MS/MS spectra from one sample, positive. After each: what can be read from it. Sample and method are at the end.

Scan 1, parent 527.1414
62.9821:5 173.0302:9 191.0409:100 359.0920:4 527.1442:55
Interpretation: No confident match or formula. RT 720 s. Energy setting: 53.

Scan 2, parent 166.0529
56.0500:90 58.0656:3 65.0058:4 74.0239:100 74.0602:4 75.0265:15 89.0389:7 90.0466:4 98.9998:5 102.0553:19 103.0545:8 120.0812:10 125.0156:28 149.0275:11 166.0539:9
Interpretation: [M+H]+, C5H11NO3S, C[S+]([O-])CCC(N)C(=O)O, Methionine sulfoxide [level 2]. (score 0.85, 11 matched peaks). RT 723 s. Energy setting: 53.
Peak assignments: 166.0539 = precursor; 149.0275 = C5H9O3S+ (NH3 lost); 102.0553 = C4H8NO2+ (*CCC(N)C(=O)O); 74.0602 = C3H8NO+ (C2H4O2S lost); 74.0239 = C2H4NO2+ (C3H8OS lost); 65.0058 = CH5OS+; 58.0656 = C3H8N+; 56.0500 = C3H6N+

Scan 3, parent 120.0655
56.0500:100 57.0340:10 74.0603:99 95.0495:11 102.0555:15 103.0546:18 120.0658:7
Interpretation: C4H10NO3+; most likely C4H9NO3 as [M+H]+. No structure assigned. Class: Carboxylic acids and derivatives. Confidence 0.99. RT 727 s. Energy setting: 53.
Peak assignments: 120.0658 = precursor; 102.0555 = C4H8NO2+ (H2O lost); 74.0603 = C3H8NO+ (CH2O2 lost); 57.0340 = C3H5O+ (CH5NO2 lost); 56.0500 = C3H6N+ (CH2O2 + H2O lost)
Structure candidates for C4H9NO3 [M+H]+, most likely first: 16% threonine, CC(O)C(N)C(=O)O; 84% other

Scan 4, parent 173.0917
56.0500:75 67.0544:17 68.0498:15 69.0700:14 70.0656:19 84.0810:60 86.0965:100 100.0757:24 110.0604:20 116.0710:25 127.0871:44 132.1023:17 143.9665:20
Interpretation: Ion formula C7H13N2O3+; adduct and structure open. Confidence 1.00. RT 736 s. Energy setting: 53.
Peak assignments: 127.0871 = C6H11N2O+ (CH2O2 lost); 116.0710 = C5H10NO2+ (C2H3NO lost); 110.0604 = C6H8NO+ (CH5NO2 lost); 100.0757 = C5H10NO+ (C2H3NO2 lost); 86.0965 = C5H12N+ (C2HNO3 lost); 84.0810 = C5H10N+ (C2H3NO3 lost); 70.0656 = C4H8N+; 69.0700 = C5H9+; 68.0498 = C4H6N+; 67.0544 = C5H7+; 56.0500 = C3H6N+

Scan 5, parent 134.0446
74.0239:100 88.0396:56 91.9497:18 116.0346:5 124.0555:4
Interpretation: Best structure, with high confidence: Aspartic acid, NC(CC(=O)O)C(=O)O (C4H7NO4, [M+H]+). Confidence 0.96. RT 740 s. Energy setting: 53.
Peak assignments: 116.0346 = C4H6NO3+ (H2O lost); 88.0396 = C3H6NO2+ (CH2O2 lost); 74.0239 = C2H4NO2+ (C2H4O2 lost)
Structure candidates for C4H7NO4 [M+H]+, most likely first: 96% Aspartic acid, NC(CC(=O)O)C(=O)O; 4% other

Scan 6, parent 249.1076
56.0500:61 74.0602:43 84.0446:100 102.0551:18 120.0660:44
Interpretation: C9H17N2O6+; most likely C9H16N2O6 as [M+H]+. No structure assigned. Confidence 1.00. RT 740 s. Energy setting: 53.
Peak assignments: 120.0660 = C4H10NO3+; 102.0551 = C4H8NO2+; 84.0446 = C4H6NO+; 74.0602 = C3H8NO+; 56.0500 = C3H6N+
Structure candidates for C9H16N2O6 [M+H]+, most likely first: 10% gamma-glutamylthreonine, CC(O)C(NC(=O)CCC(N)C(=O)O)C(=O)O; 8% Glu-Thr, CC(O)C(NC(=O)C(N)CCC(=O)O)C(=O)O; 82% other

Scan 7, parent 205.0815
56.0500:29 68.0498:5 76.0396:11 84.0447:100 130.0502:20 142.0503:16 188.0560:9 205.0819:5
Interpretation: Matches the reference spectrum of Glutamylglycine. Formula C7H12N2O5, ion [M+H]+, structure NC(CCC(=O)NCC(=O)O)C(=O)O. RT 756 s. Energy setting: 53.
Peak assignments: 205.0819 = precursor; 188.0560 = C7H10NO5+ (NH3 lost); 142.0503 = C6H8NO3+ (CH5NO2 lost); 130.0502 = C5H8NO3+ (C2H5NO2 lost); 84.0447 = C4H6NO+; 76.0396 = C2H6NO2+; 68.0498 = C4H6N+; 56.0500 = C3H6N+

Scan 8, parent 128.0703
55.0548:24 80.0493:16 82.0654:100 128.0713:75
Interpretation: Ion formula C6H10NO2+; adduct and structure open. Confidence 0.99. RT 757 s. Energy setting: 53.
Peak assignments: 128.0713 = precursor; 82.0654 = C5H8N+ (CH2O2 lost); 80.0493 = C5H6N+ (CH4O2 lost); 55.0548 = C4H7+ (C2H3NO2 lost)
Structure candidates for C6H9NO2 [M+H]+, most likely first: 12% 2,3,4,5-tetrahydropyridine-2-carboxylic acid, O=C(O)C1CCCC=N1; 4% 5-methyl-3,4-dihydro-2H-pyrrole-2-carboxylic acid, CC1=NC(C(=O)O)CC1; 4% 4-Methylene-proline, C=C1CNC(C(=O)O)C1; 80% other

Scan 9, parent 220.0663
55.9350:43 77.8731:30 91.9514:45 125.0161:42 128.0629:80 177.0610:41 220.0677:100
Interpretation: No confident match or formula. RT 760 s. Energy setting: 53.

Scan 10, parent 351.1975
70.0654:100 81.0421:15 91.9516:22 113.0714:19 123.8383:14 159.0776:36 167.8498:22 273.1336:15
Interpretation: Ion formula C12H27N6O6+; adduct and structure open. Class: Carboxylic acids and derivatives. Confidence 0.97. RT 764 s. Energy setting: 53.
Peak assignments: 273.1336 = C11H19N3O5+•; 159.0776 = C6H11N2O3+; 113.0714 = C5H9N2O+; 70.0654 = C4H8N+
Structure candidates for C6H13N3O3 [2M+H]+, most likely first: 30% Citrulline, NC(=O)NCCCC(N)C(=O)O; 70% other

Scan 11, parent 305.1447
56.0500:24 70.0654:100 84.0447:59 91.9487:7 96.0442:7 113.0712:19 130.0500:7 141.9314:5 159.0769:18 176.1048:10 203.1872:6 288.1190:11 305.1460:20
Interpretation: C11H21N4O6+; most likely C11H20N4O6 as [M+H]+. No structure assigned. Confidence 0.98. RT 780 s. Energy setting: 53.
Peak assignments: 305.1460 = precursor; 288.1190 = C11H18N3O6+ (NH3 lost); 159.0769 = C6H11N2O3+; 130.0500 = C5H8NO3+; 113.0712 = C5H9N2O+; 96.0442 = C5H6NO+; 84.0447 = C4H6NO+; 70.0654 = C4H8N+; 56.0500 = C3H6N+
Structure candidates for C11H20N4O6 [M+H]+, most likely first: 45% gamma-glutamylcitrulline, NC(=O)NCCCC(NC(=O)CCC(N)C(=O)O)C(=O)O; 7% NC(=O)NCCCC(N)C(=O)NC(CCC(=O)O)C(=O)O (in silico); 48% other

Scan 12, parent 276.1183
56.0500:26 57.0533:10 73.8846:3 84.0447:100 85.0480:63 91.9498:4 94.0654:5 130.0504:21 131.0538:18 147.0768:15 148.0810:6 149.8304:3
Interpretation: C10H18N3O6+; most likely C10H17N3O6 as [M+H]+. No structure assigned. Confidence 1.00. RT 783 s. Energy setting: 53.
Peak assignments: 147.0768 = C5H11N2O3+; 130.0504 = C5H8NO3+; 94.0654 = C6H8N+; 84.0447 = C4H6NO+; 56.0500 = C3H6N+
Structure candidates for C10H17N3O6 [M+H]+, most likely first: 30% gamma-Glutamylglutamine, NC(=O)CCC(NC(=O)CCC(N)C(=O)O)C(=O)O; 7% Gln-Glu, NC(=O)CCC(N)C(=O)NC(CCC(=O)O)C(=O)O; 3% GEQ dipeptide, NC(CCC(=O)NC(=O)CCC(N)C(=O)O)C(=O)O; 60% other

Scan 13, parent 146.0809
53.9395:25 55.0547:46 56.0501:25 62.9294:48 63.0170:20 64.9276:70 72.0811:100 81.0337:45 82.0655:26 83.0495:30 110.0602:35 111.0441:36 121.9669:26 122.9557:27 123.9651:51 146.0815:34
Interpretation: Ion formula C6H12NO3+; adduct and structure open. Confidence 0.97. RT 783 s. Energy setting: 53.
Peak assignments: 146.0815 = precursor; 111.0441 = C6H7O2+ (H2O + NH3 lost); 110.0602 = C6H8NO+ (2 H2O lost); 83.0495 = C5H7O+ (CH5NO2 lost); 82.0655 = C5H8N+ (CH2O2 + H2O lost); 81.0337 = C5H5O+ (CH7NO2 lost); 72.0811 = C4H10N+ (C2H2O3 lost); 56.0501 = C3H6N+ (C3H6O3 lost); 55.0547 = C4H7+ (C2H5NO3 lost)
Structure candidates for C6H11NO3 [M+H]+, most likely first: 10% 6-aminocyclohex-4-ene-1,2,3-triol, NC1C=CC(O)C(O)C1O; 3% 4-amino-6,8-dioxabicyclo[3.2.1]octan-2-ol, NC1CC(O)C2COC1O2; 3% 2-(aminomethyl)-3,4-dihydro-2H-pyran-3,4-diol, NCC1OC=CC(O)C1O; 84% other

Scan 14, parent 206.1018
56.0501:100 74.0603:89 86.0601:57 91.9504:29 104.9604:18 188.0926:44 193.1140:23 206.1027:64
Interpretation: Ion formula C8H16NO5+; adduct and structure open. Confidence 1.00. RT 803 s. Energy setting: 53.
Peak assignments: 206.1027 = precursor; 188.0926 = C8H14NO4+ (H2O lost); 86.0601 = C4H8NO+; 74.0603 = C3H8NO+; 56.0501 = C3H6N+

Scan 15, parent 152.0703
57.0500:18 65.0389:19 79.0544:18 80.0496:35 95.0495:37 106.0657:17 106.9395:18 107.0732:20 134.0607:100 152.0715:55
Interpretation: C8H10NO2+; most likely C8H9NO2 as [M+H]+. No structure assigned. Confidence 0.92. RT 803 s. Energy setting: 53.
Peak assignments: 152.0715 = precursor; 134.0607 = C8H8NO+ (H2O lost); 107.0732 = C7H9N+•; 106.0657 = C7H8N+ (CH2O2 lost); 95.0495 = C6H7O+ (C2H3NO lost); 80.0496 = C5H6N+ (C3H4O2 lost); 79.0544 = C6H7+ (C2H3NO2 lost); 65.0389 = C5H5+ (C3H5NO2 lost)

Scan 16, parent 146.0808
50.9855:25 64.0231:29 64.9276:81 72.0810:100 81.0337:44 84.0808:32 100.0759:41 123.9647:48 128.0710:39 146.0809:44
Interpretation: Ion formula C6H12NO3+; adduct and structure open. Confidence 0.96. RT 806 s. Energy setting: 53.
Peak assignments: 146.0809 = precursor; 128.0710 = C6H10NO2+ (H2O lost); 100.0759 = C5H10NO+ (CH2O2 lost); 84.0808 = C5H10N+ (CH2O3 lost); 81.0337 = C5H5O+ (CH7NO2 lost); 72.0810 = C4H10N+ (C2H2O3 lost)
Structure candidates for C6H11NO3 [M+H]+, most likely first: 9% 3,4-dihydroxy-3,5-dimethylpyrrolidin-2-one, CC1NC(=O)C(C)(O)C1O; 4% 2-formamido-3-methylbutanoic acid, CC(C)C(NC=O)C(=O)O; 4% 3-Hydroxy-1-methylpyrrolidine-2-carboxylic acid, CN1CCC(O)C1C(=O)O; 83% other

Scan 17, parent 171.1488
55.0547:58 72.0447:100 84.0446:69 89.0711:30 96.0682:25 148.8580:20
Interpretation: C9H19N2O+; most likely C9H18N2O as [M+H]+. No structure assigned. Confidence 0.93. RT 807 s. Energy setting: 53.
Peak assignments: 89.0711 = C3H9N2O+ (C6H10 lost); 84.0446 = C4H6NO+ (C5H13N lost); 72.0447 = C3H6NO+ (C6H13N lost); 55.0547 = C4H7+
Structure candidates for C9H18N2O [M+H]+, most likely first: 17% 3-Cyclohexyl-1,1-dimethylurea, CN(C)C(=O)NC1CCCCC1; 83% other

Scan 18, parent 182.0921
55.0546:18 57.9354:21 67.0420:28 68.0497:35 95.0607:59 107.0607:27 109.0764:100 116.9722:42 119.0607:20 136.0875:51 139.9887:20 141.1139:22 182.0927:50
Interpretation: C8H12N3O2+; most likely C8H11N3O2 as [M+H]+. No structure assigned. Confidence 0.97. RT 823 s. Energy setting: 53.
Peak assignments: 182.0927 = precursor; 136.0875 = C7H10N3+ (CH2O2 lost); 119.0607 = C7H7N2+ (CH5NO2 lost); 109.0764 = C6H9N2+ (C2H3NO2 lost); 107.0607 = C6H7N2+ (C2H5NO2 lost); 95.0607 = C5H7N2+ (C3H5NO2 lost); 68.0497 = C4H6N+; 55.0546 = C4H7+
Structure candidates for C8H11N3O2 [M+H]+, most likely first: 8% Cn1cnc2c1CC(C(=O)O)NC2; 5% CC1NC(C(=O)O)Cc2[nH]cnc21; 87% other

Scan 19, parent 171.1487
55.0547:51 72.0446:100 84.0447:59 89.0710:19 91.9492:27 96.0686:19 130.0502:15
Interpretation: C9H19N2O+; most likely C9H18N2O as [M+H]+. No structure assigned. Confidence 0.92. RT 830 s. Energy setting: 53.
Peak assignments: 89.0710 = C3H9N2O+ (C6H10 lost); 84.0447 = C4H6NO+ (C5H13N lost); 72.0446 = C3H6NO+ (C6H13N lost); 55.0547 = C4H7+
Structure candidates for C9H18N2O [M+H]+, most likely first: 17% 3-Cyclohexyl-1,1-dimethylurea, CN(C)C(=O)NC1CCCCC1; 83% other

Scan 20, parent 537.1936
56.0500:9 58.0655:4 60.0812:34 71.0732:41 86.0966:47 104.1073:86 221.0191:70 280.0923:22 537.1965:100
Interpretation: Ion formula C16H40N2NaO12P2+; adduct and structure open. Confidence 0.97. RT 832 s. Energy setting: 53.
Peak assignments: 537.1965 = precursor; 280.0923 = C8H20NNaO6P+; 104.1073 = C5H14NO+; 86.0966 = C5H12N+; 60.0812 = C3H10N+; 58.0655 = C3H8N+; 56.0500 = C3H6N+
Structure candidates for C8H20NO6P [2M+Na]+, most likely first: 30% Glycero-3-phosphocholine, C[N+](C)(C)CCOP(=O)([O-])OCC(O)CO; 70% other

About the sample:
Sample origin: Rattus norvegicus
Acquired on: Thermo Q Exactive Orbitrap
Health: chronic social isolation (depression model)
Treatment: vehicle (saline)
Material: serum
Time: 3 weeks treatment
Sample metadata: group: Chronic social isolation; chromatography: HILIC; SeQuant ZIC-HILIC (150 x 2.1mm,5um)
Data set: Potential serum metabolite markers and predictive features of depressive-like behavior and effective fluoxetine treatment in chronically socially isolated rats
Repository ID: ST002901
